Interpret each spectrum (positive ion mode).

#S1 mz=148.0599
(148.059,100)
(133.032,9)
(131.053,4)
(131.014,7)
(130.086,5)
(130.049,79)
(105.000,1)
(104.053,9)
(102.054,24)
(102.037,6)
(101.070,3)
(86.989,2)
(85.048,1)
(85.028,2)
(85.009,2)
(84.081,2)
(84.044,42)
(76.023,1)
Best structure, with high confidence: glutamic acid, NC(CCC(=O)O)C(=O)O (C5H9NO4, [M+H]+). (p = 0.94). Retention 0.3 min.
Assigned peaks: 148.059 C5H10NO4+ (precursor); 130.049 C5H8NO3+ (loss of H2O); 102.054 C4H8NO2+ (loss of CH2O2); 84.044 C4H6NO+ (loss of CH2O2 + H2O)
Ranked candidates for C5H9NO4 [M+H]+: 0.94 glutamic acid, NC(CCC(=O)O)C(=O)O; 0.06 something else

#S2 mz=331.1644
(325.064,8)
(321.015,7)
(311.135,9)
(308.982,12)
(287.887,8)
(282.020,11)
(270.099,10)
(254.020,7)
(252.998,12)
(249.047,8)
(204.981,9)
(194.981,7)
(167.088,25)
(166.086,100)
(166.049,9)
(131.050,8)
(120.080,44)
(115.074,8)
Ion formula C18H23N2O4+; adduct and structure open. Class: Carboxylic acids and derivatives. (p = 0.97). Retention 1.2 min.
Assigned peaks: 270.099 C15H14N2O3+•; 166.086 C9H12NO2+; 166.049 C8H8NO3+; 120.080 C8H10N+; 115.074 C6H11O2+

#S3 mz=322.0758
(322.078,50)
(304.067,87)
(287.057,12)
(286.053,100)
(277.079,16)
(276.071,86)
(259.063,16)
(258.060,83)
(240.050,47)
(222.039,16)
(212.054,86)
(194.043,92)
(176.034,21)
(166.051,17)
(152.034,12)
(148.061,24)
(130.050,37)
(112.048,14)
C11H16NO10+; most likely C11H15NO10 as [M+H]+. No structure assigned. (p = 0.97). Retention 0.4 min.
Assigned peaks: 322.078 C11H16NO10+ (precursor); 286.053 C11H12NO8+ (loss of 2 H2O); 277.079 C10H15NO8+•; 276.071 C10H14NO8+ (loss of CH2O2); 258.060 C10H12NO7+ (loss of CH2O2 + H2O); 240.050 C10H10NO6+ (loss of CH6O4); 222.039 C10H8NO5+; 212.054 C9H10NO5+; 194.043 C9H8NO4+; 176.034 C9H6NO3+; 152.034 C7H6NO3+; 148.061 C5H10NO4+; 130.050 C5H8NO3+
Ranked candidates for C11H15NO10 [M+H]+: 0.19 O=C(O)CCC(NC(=O)CC(O)(CC(=O)O)C(=O)O)C(=O)O; 0.06 O=C(O)CCC(NC(=O)C(O)(CC(=O)O)CC(=O)O)C(=O)O; 0.75 something else

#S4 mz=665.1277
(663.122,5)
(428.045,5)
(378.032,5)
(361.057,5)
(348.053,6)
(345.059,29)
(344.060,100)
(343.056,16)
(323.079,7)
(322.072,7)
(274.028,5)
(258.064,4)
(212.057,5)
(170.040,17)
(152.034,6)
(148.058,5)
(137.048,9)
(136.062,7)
C22H30N2NaO20+; most likely C11H15NO10 as [2M+Na]+. No structure assigned. Another ion of the same compound would help confirm this. (p = 0.92). Retention 0.7 min.
Assigned peaks: 428.045 C16H14NO13+; 348.053 C10H15NNaO11+; 345.059 C17H13O8+; 344.060 C13H14NO10+; 152.034 C7H6NO3+

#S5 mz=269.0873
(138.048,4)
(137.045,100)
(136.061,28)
Best structure, with high confidence: Inosine, O=c1nc[nH]c2c1ncn2C1OC(CO)C(O)C1O (C10H12N4O5, [M+H]+). (p = 0.91). Retention 1.1 min.
Assigned peaks: 137.045 C5H5N4O+ (*n1cnc2c(=O)nc[nH]c21)
Ranked candidates for C10H12N4O5 [M+H]+: 0.91 Inosine, O=c1nc[nH]c2c1ncn2C1OC(CO)C(O)C1O; 0.09 something else

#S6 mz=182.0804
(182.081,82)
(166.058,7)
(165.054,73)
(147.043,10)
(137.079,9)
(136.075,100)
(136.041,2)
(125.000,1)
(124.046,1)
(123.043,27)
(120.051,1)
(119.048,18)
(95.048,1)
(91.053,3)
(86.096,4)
Level 2: Tyrosine | C9H11NO3 | [M+H]+ | NC(Cc1ccc(O)cc1)C(=O)O. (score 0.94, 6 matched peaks). Retention 0.3 min.
Assigned peaks: 182.081 C9H12NO3+ (precursor); 165.054 C9H9O3+ (loss of NH3); 147.043 C9H7O2+ (loss of H2O + NH3); 136.075 C8H10NO+ (loss of CH2O2); 123.043 C7H7O2+ (loss of C2H5NO); 119.048 C8H7O+ (loss of CH5NO2); 95.048 C6H7O+ (loss of C3H5NO2); 91.053 C7H7+ (loss of C2H5NO3)

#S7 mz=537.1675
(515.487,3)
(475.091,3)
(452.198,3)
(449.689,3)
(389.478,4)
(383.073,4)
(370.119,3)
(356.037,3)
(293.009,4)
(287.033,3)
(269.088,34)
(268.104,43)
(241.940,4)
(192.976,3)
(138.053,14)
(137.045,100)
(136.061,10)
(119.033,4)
Ion formula C20H25N8O10+; adduct and structure open. Class: Purine nucleosides. (p = 0.91). Retention 1.2 min.
Assigned peaks: 138.053 C5H6N4O+•; 137.045 C5H5N4O+
Ranked candidates for C10H12N4O5 [2M+H]+: 0.30 Inosine, O=c1nc[nH]c2c1ncn2C1OC(CO)C(O)C1O; 0.70 something else

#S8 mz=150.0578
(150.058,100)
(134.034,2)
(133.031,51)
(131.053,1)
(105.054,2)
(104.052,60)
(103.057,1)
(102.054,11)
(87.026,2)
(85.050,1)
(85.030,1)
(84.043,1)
Best structure, with high confidence: Methionine, CSCCC(N)C(=O)O (C5H11NO2S, [M+H]+). (p = 0.91). Retention 0.3 min.
Assigned peaks: 150.058 C5H12NO2S+ (precursor); 133.031 C5H9O2S+ (loss of NH3); 104.052 C4H10NS+ (loss of CH2O2); 102.054 C4H8NO2+ (loss of CH4S)
Ranked candidates for C5H11NO2S [M+H]+: 0.91 Methionine, CSCCC(N)C(=O)O; 0.09 something else

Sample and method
Source: Mus musculus
Acquired on: Bruker impact HD (Q-TOF)
Preparation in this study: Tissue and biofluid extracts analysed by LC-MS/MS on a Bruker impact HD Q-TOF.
Study design: Metabolomics of maternal and fetal tissues and biofluids in a mouse maternal immune stimulation (MIA) model at embryonic day 17.5. Dams were injected with saline or poly(I:C), and many organs were sampled to study the fetomaternal metabolome and the microbiome's role.
Time: embryonic day 17.5
Study: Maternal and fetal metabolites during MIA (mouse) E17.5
Keywords: Microbiome, pregnancy, fetomaternal
